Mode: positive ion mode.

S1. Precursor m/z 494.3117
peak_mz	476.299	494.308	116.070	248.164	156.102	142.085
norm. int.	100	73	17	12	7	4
assignment	C27H42NO6+ loss of H2O	precursor	C5H10NO2+	C15H22NO2+	C8H14NO2+	C7H12NO2+
ID: The ion is C27H44NO7+. (p = 1.00). Elutes at 7.8 min.

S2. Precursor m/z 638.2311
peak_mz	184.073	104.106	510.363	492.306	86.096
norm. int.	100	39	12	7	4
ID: No confident match or formula. Elutes at 8.1 min.

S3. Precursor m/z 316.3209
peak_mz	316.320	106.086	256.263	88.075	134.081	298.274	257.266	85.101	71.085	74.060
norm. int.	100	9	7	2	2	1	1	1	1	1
assignment	precursor	C4H12NO2+	C16H34NO+ loss of C3H8O	C4H10NO+	-	-	-	C6H13+	C5H11+	C3H8NO+
ID: The ion is C19H42NO2+. (p = 0.99). Elutes at 8.4 min.
Candidates, with the chance of each: 0.17 2-[2-hydroxyethyl(pentadecyl)amino]ethanol, CCCCCCCCCCCCCCCN(CCO)CCO as [M+H]+ | 0.11 FA 19:0, CCCCCCCCCCCCCCCCCCC(=O)O as [M+NH4]+ | 0.07 Methyl stearate, CCCCCCCCCCCCCCCCCC(=O)OC as [M+NH4]+ | 0.65 something else

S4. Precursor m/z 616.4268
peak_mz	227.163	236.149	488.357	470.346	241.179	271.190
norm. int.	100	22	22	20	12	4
assignment	C13H23O3+	C10H22NO5+	C26H50NO7+	C26H48NO6+	C14H25O3+	C15H27O4+
ID: Level 4: C29H62NO12+. Elutes at 8.5 min.

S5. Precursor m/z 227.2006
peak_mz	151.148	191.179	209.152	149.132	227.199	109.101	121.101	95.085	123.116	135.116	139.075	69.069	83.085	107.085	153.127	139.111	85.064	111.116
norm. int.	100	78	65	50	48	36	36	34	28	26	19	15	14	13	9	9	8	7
assignment	C11H19+ loss of C3H8O2	C14H23+ loss of 2 H2O	-	C11H17+ loss of C3H10O2	precursor	C8H13+	C9H13+	C7H11+	C9H15+	-	-	C5H9+	C6H11+	C8H11+	C10H17O+ loss of C4H10O	C9H15O+ loss of C5H12O	C5H9O+	C8H15+
ID: Likely formula C14H26O2 ([M+H]+, ion C14H27O2+). (p = 0.93). Elutes at 8.6 min.

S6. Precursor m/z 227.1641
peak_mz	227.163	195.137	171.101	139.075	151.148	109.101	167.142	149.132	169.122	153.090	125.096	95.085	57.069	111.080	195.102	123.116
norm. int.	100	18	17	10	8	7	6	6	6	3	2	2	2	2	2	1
assignment	precursor	C12H19O2+ loss of CH4O	C9H15O3+ loss of C4H8	C8H11O2+ loss of C5H12O	C11H19+ loss of C2H4O3	C8H13+	C11H19O+ loss of C2H4O2	C11H17+ loss of C2H6O3	C10H17O2+ loss of C3H6O	C9H13O2+ loss of C4H10O	C8H13O+	C7H11+	C4H9+	C7H11O+	-	C9H15+
ID: The ion is C13H23O3+. (p = 1.00). Elutes at 8.7 min.

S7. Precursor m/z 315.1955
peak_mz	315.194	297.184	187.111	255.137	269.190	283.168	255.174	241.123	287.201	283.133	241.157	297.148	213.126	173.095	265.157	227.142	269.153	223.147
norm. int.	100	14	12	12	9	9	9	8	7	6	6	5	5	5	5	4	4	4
assignment	precursor	C20H25O2+ loss of H2O	C13H15O+	C17H19O2+ loss of C3H8O	-	C19H23O2+ loss of CH4O	C18H23O+ loss of C2H4O2	-	-	-	C17H21O+ loss of C3H6O2	-	C15H17O+	C12H13O+	C19H21O+ loss of CH6O2	C16H19O+ loss of C4H8O2	C18H21O2+ loss of C2H6O	C17H19+ loss of C3H8O3
ID: The ion is C20H27O3+. (p = 0.99). Elutes at 9.2 min.

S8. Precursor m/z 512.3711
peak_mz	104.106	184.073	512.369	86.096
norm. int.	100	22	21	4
assignment	C5H14NO+	C5H15NO4P+	precursor	C5H12N+
ID: The ion is C25H55NO7P+. Class: Glycerophospholipids. (p = 0.99). Elutes at 9.3 min.

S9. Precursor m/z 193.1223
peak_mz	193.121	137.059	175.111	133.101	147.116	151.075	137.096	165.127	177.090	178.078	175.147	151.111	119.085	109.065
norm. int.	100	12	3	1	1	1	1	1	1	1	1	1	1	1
assignment	precursor	C8H9O2+ loss of C4H8	C12H15O+ loss of H2O	C10H13+ loss of C2H4O2	C11H15+ loss of CH2O2	C9H11O2+ loss of C3H6	C9H13O+ loss of C3H4O	C11H17O+ loss of CO	C11H13O2+ loss of CH4	-	-	C10H15O+ loss of C2H2O	C9H11+ loss of C3H6O2	C7H9O+ loss of C5H8O
ID: The ion is C12H17O2+. (p = 1.00). Elutes at 9.4 min.

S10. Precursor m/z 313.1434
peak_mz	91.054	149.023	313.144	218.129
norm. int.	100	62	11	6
assignment	C7H7+	C8H5O3+	precursor	-
ID: [M+H]+ of C19H20O4: Benzyl butyl phthalate, CCCCOC(=O)c1ccccc1C(=O)OCc1ccccc1, or an isomer much like it. (p = 0.92). Elutes at 9.7 min.
Candidates for C19H20O4 [M+H]+, with the chance of each: 0.92 Benzyl butyl phthalate, CCCCOC(=O)c1ccccc1C(=O)OCc1ccccc1 | 0.08 something else

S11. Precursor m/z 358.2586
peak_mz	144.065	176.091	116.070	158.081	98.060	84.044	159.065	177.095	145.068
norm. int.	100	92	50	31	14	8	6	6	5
assignment	C6H10NO3+	C7H14NO4+	C5H10NO2+	C7H12NO3+	C5H8NO+	C4H6NO+	C7H11O4+	-	-
ID: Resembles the [M+H]+ spectrum of aminoadipic-acid-C12:0 (CCCCCCCCCCCC(=O)NC(CCCC(=O)O)C(=O)O, m/z 344.2431); the precursor differs by +CH2. 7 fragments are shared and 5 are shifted. Likely C19H35NO5, observed as [M+H]+. Most simply one more CH2 (methylated form or homolog), position undetermined. Elutes at 9.7 min.

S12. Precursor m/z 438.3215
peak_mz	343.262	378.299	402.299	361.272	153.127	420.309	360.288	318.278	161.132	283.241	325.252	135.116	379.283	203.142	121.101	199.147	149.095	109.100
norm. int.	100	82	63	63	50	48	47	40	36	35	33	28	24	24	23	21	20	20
assignment	C23H35O2+ loss of C2H9NO3	C23H40NO3+ loss of C2H4O2	C25H40NO3+ loss of 2 H2O	C23H37O3+ loss of C2H7NO2	C10H17O+	C25H42NO4+ loss of H2O	C23H38NO2+ loss of C2H6O3	C21H36NO+	C12H17+	-	C23H33O+	C10H15+	C23H39O4+ loss of C2H5NO	C14H19O+	C9H13+	C15H19+	C10H13O+	C8H13+
ID: The ion is C25H44NO5+. (p = 0.99). Elutes at 10.0 min.

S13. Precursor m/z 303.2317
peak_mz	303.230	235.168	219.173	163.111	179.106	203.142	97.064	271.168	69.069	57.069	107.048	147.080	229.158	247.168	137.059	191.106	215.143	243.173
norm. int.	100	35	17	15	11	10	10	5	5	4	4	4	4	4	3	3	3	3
assignment	precursor	C15H23O2+ loss of C5H8	C15H23O+ loss of C5H8O	C11H15O+	C11H15O2+	C14H19O+	C6H9O+	-	C5H9+	C4H9+	C7H7O+	C10H11O+	C16H21O+ loss of C4H10O	C16H23O2+ loss of C4H8	C8H9O2+	C12H15O2+	C15H19O+ loss of C5H12O	C17H23O+ loss of C3H8O
ID: The ion is C20H31O2+. (p = 1.00). Elutes at 10.1 min.

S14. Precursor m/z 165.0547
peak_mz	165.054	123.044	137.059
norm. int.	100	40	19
assignment	precursor	C7H7O2+ loss of C2H2O	C8H9O2+ loss of CO
ID: The ion is C9H9O3+. (p = 1.00). Elutes at 10.1 min.

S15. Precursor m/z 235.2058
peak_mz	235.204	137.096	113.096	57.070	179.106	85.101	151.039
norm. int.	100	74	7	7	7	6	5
assignment	precursor	C9H13O+ loss of C7H14	C7H13O+	C4H9+	-	C6H13+	-
ID: The ion is C16H27O+. (p = 0.98). Elutes at 10.5 min.

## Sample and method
Source given for the study: environmental samples
MS platform: LTQ Orbitrap Elite
Preparation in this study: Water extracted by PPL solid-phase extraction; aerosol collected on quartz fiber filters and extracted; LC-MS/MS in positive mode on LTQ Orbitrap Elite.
Sample metadata: material: seawater or river water; extract: PPL solid-phase extraction; method: LC-MS/MS positive mode, LTQ Orbitrap Elite; latitude and longitude as deposited: 32.87 N, 117.26 W; setting: surf zone
Study: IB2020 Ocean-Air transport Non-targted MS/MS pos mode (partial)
